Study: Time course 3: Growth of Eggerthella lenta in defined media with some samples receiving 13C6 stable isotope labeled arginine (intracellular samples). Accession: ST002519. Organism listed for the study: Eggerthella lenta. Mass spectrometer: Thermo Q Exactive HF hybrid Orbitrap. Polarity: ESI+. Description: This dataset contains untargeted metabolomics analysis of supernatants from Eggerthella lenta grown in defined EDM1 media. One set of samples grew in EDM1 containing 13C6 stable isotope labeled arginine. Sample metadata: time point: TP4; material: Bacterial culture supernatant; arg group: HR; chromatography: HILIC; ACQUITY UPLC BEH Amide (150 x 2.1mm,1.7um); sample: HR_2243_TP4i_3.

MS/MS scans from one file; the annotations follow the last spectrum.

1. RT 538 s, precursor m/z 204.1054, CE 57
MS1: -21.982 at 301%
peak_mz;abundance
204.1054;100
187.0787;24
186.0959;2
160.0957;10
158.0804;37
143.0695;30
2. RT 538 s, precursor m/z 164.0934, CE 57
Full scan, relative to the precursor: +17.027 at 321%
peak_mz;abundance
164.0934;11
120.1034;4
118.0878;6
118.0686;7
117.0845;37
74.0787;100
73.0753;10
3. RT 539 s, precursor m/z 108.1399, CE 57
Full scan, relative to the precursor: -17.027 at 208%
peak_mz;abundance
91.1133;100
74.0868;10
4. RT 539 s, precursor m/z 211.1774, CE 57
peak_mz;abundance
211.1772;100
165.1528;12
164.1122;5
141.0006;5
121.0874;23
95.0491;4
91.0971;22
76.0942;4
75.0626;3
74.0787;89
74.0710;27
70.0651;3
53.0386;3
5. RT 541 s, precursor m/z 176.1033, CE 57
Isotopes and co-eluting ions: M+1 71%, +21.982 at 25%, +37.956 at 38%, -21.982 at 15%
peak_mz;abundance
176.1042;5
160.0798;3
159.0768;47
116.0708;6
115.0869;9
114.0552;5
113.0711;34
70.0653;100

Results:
1 (204.1054): No confident match or formula.
2 (164.0934): Not annotated.
3 (108.1399): Unknown.
4 (211.1774): Unknown.
5 (176.1033): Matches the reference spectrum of Citrulline. Formula C6H13N3O3, ion [M+H]+, structure NC(CCCNC(N)=O)C(=O)O.
